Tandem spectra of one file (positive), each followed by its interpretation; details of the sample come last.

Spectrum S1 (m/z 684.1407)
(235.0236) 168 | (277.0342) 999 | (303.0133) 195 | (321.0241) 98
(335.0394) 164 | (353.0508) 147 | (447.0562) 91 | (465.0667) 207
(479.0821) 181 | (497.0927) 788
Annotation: Ion C28H30NO19+, likely [M+NH4]+ of C28H26O19; structure open. Observed at 227 s.
Peaks:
- 497.0927 C21H21O14+
- 479.0821 C21H19O13+
- 465.0667 C20H17O13+
- 447.0562 C20H15O12+
- 353.0508 C15H13O10+
- 335.0394 C15H11O9+
- 321.0241 C14H9O9+
- 277.0342 C13H9O7+
- 235.0236 C11H7O6+

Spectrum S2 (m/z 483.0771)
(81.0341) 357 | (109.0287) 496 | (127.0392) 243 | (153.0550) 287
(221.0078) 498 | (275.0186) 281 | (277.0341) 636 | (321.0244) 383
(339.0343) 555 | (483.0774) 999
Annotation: The ion is C20H19O14+. Observed at 227 s.
Peaks:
- 483.0774 C20H19O14+ precursor
- 339.0343 C14H11O10+
- 321.0244 C14H9O9+
- 277.0341 C13H9O7+
- 275.0186 C13H7O7+
- 153.0550 C8H9O3+
- 109.0287 C6H5O2+
- 81.0341 C5H5O+

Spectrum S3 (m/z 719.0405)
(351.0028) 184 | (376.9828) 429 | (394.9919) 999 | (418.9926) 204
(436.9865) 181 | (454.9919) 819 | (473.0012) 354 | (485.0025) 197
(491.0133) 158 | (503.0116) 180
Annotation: Not annotated. Observed at 227 s.

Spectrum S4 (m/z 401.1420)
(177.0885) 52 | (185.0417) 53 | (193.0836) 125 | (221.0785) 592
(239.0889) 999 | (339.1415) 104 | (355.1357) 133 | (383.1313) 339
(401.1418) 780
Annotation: Ion C16H26NaO10+, likely [M+Na]+ of C16H26O10; structure open. Observed at 227 s.
Peaks:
- 401.1418 C16H26NaO10+ precursor
- 383.1313 C16H24NaO9+
- 355.1357 C15H24NaO8+
- 339.1415 C15H24NaO7+
- 239.0889 C10H16NaO5+
- 221.0785 C10H14NaO4+
- 193.0836 C9H14NaO3+
- 185.0417 C6H10NaO5+
- 177.0885 C9H14NaO2+

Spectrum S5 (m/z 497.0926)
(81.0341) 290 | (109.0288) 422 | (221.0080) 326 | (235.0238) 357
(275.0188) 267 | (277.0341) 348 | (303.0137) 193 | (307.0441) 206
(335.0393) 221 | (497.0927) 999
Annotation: The ion is C21H21O14+. Observed at 228 s.
Peaks:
- 497.0927 C21H21O14+ precursor
- 335.0393 C15H11O9+
- 307.0441 C14H11O8+
- 277.0341 C13H9O7+
- 275.0188 C13H7O7+
- 235.0238 C11H7O6+
- 109.0288 C6H5O2+
- 81.0341 C5H5O+

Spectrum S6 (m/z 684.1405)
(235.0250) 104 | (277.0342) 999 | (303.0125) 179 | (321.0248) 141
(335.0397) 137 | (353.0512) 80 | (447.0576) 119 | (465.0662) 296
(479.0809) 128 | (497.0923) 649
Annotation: Ion C28H30NO19+, likely [M+NH4]+ of C28H26O19; structure open. Observed at 228 s.
Peaks:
- 497.0923 C21H21O14+
- 479.0809 C21H19O13+
- 465.0662 C20H17O13+
- 447.0576 C20H15O12+
- 353.0512 C15H13O10+
- 335.0397 C15H11O9+
- 321.0248 C14H9O9+
- 277.0342 C13H9O7+
- 235.0250 C11H7O6+

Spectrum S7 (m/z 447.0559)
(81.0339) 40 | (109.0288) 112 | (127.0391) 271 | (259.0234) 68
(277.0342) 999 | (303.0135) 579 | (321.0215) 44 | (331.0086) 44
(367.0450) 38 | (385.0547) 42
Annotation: The ion is C20H15O12+. Likely class: Tannins. Observed at 228 s.
Peaks:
- 385.0547 C19H13O9+
- 277.0342 C13H9O7+
- 259.0234 C13H7O6+
- 109.0288 C6H5O2+
- 81.0339 C5H5O+

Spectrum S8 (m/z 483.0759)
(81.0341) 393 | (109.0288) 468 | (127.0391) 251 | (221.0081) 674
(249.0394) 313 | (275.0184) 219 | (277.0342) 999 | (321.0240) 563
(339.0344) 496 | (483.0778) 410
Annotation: The ion is C20H19O14+. Observed at 229 s.
Peaks:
- 483.0778 C20H19O14+ precursor
- 339.0344 C14H11O10+
- 321.0240 C14H9O9+
- 277.0342 C13H9O7+
- 275.0184 C13H7O7+
- 249.0394 C12H9O6+
- 109.0288 C6H5O2+
- 81.0341 C5H5O+

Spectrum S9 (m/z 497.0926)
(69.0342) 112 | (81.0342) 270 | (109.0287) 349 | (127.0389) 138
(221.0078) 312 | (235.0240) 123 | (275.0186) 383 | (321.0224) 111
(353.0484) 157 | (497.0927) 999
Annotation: The ion is C21H21O14+. Observed at 230 s.
Peaks:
- 497.0927 C21H21O14+ precursor
- 275.0186 C13H7O7+
- 235.0240 C11H7O6+
- 109.0287 C6H5O2+
- 81.0342 C5H5O+
- 69.0342 C4H5O+

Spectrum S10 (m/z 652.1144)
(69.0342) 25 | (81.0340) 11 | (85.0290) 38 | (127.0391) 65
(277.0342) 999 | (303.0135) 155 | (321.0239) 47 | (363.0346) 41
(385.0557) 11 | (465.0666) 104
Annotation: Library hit: Corilagin; C27H22O18; [M+NH4]+; O=C(OC1OC2COC(=O)c3cc(O)c(O)c(O)c3-c3c(cc(O)c(O)c3O)C(=O)OC(C2O)C1O)c1cc(O)c(O)c(O)c1. Stereochemistry is not determined. Compound class: Tannins. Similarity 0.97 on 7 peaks. Observed at 230 s.
Peaks:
- 465.0666 C20H17O13+
- 363.0346 C16H11O10+
- 321.0239 C14H9O9+
- 277.0342 C13H9O7+
- 85.0290 C4H5O2+

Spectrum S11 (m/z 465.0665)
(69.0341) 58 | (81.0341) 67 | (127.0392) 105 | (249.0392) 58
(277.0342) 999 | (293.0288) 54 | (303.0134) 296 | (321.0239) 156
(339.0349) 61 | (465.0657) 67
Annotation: The ion is C20H17O13+. Likely class: Tannins. Observed at 231 s.
Peaks:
- 465.0657 C20H17O13+ precursor
- 339.0349 C14H11O10+
- 321.0239 C14H9O9+
- 293.0288 C13H9O8+
- 277.0342 C13H9O7+
- 249.0392 C12H9O6+
- 81.0341 C5H5O+
- 69.0341 C4H5O+

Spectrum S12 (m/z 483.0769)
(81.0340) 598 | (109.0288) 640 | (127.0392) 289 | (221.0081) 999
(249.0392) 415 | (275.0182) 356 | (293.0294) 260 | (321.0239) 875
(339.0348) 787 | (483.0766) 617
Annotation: The ion is C20H19O14+. Observed at 232 s.
Peaks:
- 483.0766 C20H19O14+ precursor
- 339.0348 C14H11O10+
- 321.0239 C14H9O9+
- 293.0294 C13H9O8+
- 275.0182 C13H7O7+
- 249.0392 C12H9O6+
- 109.0288 C6H5O2+
- 81.0340 C5H5O+

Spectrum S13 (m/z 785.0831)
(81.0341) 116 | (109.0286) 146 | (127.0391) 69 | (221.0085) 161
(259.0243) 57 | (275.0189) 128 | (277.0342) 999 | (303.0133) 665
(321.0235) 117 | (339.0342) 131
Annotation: The ion is C34H25O22+. Likely class: Tannins. Observed at 232 s.
Peaks:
- 339.0342 C14H11O10+
- 321.0235 C14H9O9+
- 277.0342 C13H9O7+
- 275.0189 C13H7O7+
- 259.0243 C13H7O6+
- 109.0286 C6H5O2+
- 81.0341 C5H5O+

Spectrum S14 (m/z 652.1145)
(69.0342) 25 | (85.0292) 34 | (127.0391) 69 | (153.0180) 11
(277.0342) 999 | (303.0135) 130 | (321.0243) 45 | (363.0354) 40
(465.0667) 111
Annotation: C27H22O18, seen as [M+NH4]+. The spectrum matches Corilagin, O=C(OC1OC2COC(=O)c3cc(O)c(O)c(O)c3-c3c(cc(O)c(O)c3O)C(=O)OC(C2O)C1O)c1cc(O)c(O)c(O)c1 (MSI level 2). Regioisomers cannot be ruled out by MS2. (Tannins). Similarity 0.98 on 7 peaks. Observed at 232 s.
Peaks:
- 465.0667 C20H17O13+
- 363.0354 C16H11O10+
- 321.0243 C14H9O9+
- 277.0342 C13H9O7+
- 85.0292 C4H5O2+

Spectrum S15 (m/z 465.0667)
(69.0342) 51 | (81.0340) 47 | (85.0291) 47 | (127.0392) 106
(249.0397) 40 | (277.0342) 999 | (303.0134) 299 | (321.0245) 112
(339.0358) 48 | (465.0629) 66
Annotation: The ion is C20H17O13+. Likely class: Tannins. Observed at 233 s.
Peaks:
- 465.0629 C20H17O13+ precursor
- 339.0358 C14H11O10+
- 321.0245 C14H9O9+
- 277.0342 C13H9O7+
- 249.0397 C12H9O6+
- 85.0291 C4H5O2+
- 81.0340 C5H5O+
- 69.0342 C4H5O+

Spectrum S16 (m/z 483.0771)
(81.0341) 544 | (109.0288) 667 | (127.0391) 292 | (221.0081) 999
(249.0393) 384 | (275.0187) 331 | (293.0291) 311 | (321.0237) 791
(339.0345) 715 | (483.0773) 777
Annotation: The ion is C20H19O14+. Observed at 233 s.
Peaks:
- 483.0773 C20H19O14+ precursor
- 339.0345 C14H11O10+
- 321.0237 C14H9O9+
- 293.0291 C13H9O8+
- 275.0187 C13H7O7+
- 249.0393 C12H9O6+
- 109.0288 C6H5O2+
- 81.0341 C5H5O+

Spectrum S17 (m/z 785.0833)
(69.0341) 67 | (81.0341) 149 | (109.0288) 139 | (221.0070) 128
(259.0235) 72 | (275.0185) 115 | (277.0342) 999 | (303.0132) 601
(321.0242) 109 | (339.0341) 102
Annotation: The ion is C34H25O22+. Likely class: Tannins. Observed at 233 s.
Peaks:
- 339.0341 C14H11O10+
- 321.0242 C14H9O9+
- 277.0342 C13H9O7+
- 275.0185 C13H7O7+
- 259.0235 C13H7O6+
- 109.0288 C6H5O2+
- 81.0341 C5H5O+
- 69.0341 C4H5O+

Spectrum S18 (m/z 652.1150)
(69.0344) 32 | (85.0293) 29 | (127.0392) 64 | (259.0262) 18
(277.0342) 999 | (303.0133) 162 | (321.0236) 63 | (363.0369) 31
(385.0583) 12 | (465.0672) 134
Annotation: Level 2: Corilagin | C27H22O18 | [M+NH4]+ | O=C(OC1OC2COC(=O)c3cc(O)c(O)c(O)c3-c3c(cc(O)c(O)c3O)C(=O)OC(C2O)C1O)c1cc(O)c(O)c(O)c1 Isomers are not excluded. Class: Phenylpropanoids and polyketides > Tannins. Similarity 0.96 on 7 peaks. Observed at 234 s.
Peaks:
- 465.0672 C20H17O13+
- 321.0236 C14H9O9+
- 277.0342 C13H9O7+
- 85.0293 C4H5O2+

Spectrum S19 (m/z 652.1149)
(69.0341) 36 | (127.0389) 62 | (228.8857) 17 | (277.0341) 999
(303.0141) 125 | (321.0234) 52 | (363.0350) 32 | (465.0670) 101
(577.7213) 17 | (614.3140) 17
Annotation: Level 2: Corilagin | C27H22O18 | [M+NH4]+ | O=C(OC1OC2COC(=O)c3cc(O)c(O)c(O)c3-c3c(cc(O)c(O)c3O)C(=O)OC(C2O)C1O)c1cc(O)c(O)c(O)c1 Stereochemistry is not determined. Compound class: Phenylpropanoids and polyketides > Tannins. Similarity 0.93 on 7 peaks. Observed at 235 s.
Peaks:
- 465.0670 C20H17O13+
- 363.0350 C16H11O10+
- 321.0234 C14H9O9+
- 277.0341 C13H9O7+

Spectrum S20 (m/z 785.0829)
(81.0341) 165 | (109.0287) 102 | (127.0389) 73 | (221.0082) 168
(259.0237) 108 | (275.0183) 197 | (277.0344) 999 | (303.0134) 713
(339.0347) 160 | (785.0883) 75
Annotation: The ion is C34H25O22+. Likely class: Tannins. Observed at 235 s.
Peaks:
- 785.0883 C34H25O22+ precursor
- 339.0347 C14H11O10+
- 277.0344 C13H9O7+
- 275.0183 C13H7O7+
- 259.0237 C13H7O6+
- 109.0287 C6H5O2+
- 81.0341 C5H5O+

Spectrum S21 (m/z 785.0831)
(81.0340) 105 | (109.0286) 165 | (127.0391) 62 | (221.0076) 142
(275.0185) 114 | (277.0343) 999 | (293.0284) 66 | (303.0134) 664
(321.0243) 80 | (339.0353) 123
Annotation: The ion is C34H25O22+. Likely class: Tannins. Observed at 238 s.
Peaks:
- 339.0353 C14H11O10+
- 321.0243 C14H9O9+
- 293.0284 C13H9O8+
- 277.0343 C13H9O7+
- 275.0185 C13H7O7+
- 109.0286 C6H5O2+
- 81.0340 C5H5O+

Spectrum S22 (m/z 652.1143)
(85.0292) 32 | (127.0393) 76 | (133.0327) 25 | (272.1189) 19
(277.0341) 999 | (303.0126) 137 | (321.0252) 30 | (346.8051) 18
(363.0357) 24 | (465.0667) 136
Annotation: Putatively Corilagin (C27H22O18, [M+NH4]+): O=C(OC1OC2COC(=O)c3cc(O)c(O)c(O)c3-c3c(cc(O)c(O)c3O)C(=O)OC(C2O)C1O)c1cc(O)c(O)c(O)c1 No standard was run, so an isomer is possible. Belongs to Phenylpropanoids and polyketides / Tannins. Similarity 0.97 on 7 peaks. Observed at 238 s.
Peaks:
- 465.0667 C20H17O13+
- 363.0357 C16H11O10+
- 321.0252 C14H9O9+
- 277.0341 C13H9O7+
- 85.0292 C4H5O2+

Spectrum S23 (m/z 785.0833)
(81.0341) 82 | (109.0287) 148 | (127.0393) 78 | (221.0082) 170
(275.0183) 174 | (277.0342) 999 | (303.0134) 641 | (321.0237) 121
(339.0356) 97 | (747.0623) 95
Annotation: The ion is C34H25O22+. Likely class: Tannins. Observed at 239 s.
Peaks:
- 339.0356 C14H11O10+
- 321.0237 C14H9O9+
- 277.0342 C13H9O7+
- 275.0183 C13H7O7+
- 109.0287 C6H5O2+
- 81.0341 C5H5O+

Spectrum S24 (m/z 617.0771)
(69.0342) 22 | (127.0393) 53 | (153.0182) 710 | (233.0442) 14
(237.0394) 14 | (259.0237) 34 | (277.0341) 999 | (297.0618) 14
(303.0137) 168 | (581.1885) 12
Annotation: The ion is C27H21O17+. Likely class: Tannins. Observed at 242 s.
Peaks:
- 277.0341 C13H9O7+
- 153.0182 C7H5O4+

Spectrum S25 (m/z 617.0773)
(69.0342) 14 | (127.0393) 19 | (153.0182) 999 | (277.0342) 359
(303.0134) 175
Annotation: The ion is C27H21O17+. Likely class: Tannins. Observed at 243 s.
Peaks:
- 277.0342 C13H9O7+
- 153.0182 C7H5O4+

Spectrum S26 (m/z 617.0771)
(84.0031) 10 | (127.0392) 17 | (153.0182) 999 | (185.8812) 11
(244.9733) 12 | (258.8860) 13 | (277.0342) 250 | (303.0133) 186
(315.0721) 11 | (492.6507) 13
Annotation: The ion is C27H21O17+. Likely class: Tannins. Observed at 245 s.
Peaks:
- 277.0342 C13H9O7+
- 153.0182 C7H5O4+

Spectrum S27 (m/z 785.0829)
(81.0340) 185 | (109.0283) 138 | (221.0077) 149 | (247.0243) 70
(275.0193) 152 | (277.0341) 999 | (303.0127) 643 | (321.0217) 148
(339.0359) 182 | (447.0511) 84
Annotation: The ion is C34H25O22+. Likely class: Tannins. Observed at 248 s.
Peaks:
- 339.0359 C14H11O10+
- 277.0341 C13H9O7+
- 275.0193 C13H7O7+
- 247.0243 C12H7O6+
- 109.0283 C6H5O2+
- 81.0340 C5H5O+

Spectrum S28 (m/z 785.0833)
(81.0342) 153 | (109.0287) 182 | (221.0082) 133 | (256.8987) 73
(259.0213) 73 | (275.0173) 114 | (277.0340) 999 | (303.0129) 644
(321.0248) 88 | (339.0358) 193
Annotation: The ion is C34H25O22+. Likely class: Tannins. Observed at 249 s.
Peaks:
- 339.0358 C14H11O10+
- 321.0248 C14H9O9+
- 277.0340 C13H9O7+
- 109.0287 C6H5O2+
- 81.0342 C5H5O+

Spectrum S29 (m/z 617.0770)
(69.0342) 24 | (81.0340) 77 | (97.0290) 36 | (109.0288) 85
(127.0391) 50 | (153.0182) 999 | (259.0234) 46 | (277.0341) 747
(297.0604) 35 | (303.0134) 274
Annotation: The ion is C27H21O17+. Likely class: Tannins. Observed at 251 s.
Peaks:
- 277.0341 C13H9O7+
- 259.0234 C13H7O6+
- 153.0182 C7H5O4+
- 109.0288 C6H5O2+
- 81.0340 C5H5O+

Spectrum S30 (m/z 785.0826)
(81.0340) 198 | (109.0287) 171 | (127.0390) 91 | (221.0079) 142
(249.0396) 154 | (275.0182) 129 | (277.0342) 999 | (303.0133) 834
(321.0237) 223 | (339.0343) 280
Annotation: The ion is C34H25O22+. Likely class: Tannins. Observed at 253 s.
Peaks:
- 339.0343 C14H11O10+
- 321.0237 C14H9O9+
- 277.0342 C13H9O7+
- 275.0182 C13H7O7+
- 249.0396 C12H9O6+
- 109.0287 C6H5O2+
- 81.0340 C5H5O+

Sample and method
Organism or sample type: Cunonia capensis
MS platform: Orbitrap Fusion
Setting: botanical garden, adult live plants
Material: leaf
Title: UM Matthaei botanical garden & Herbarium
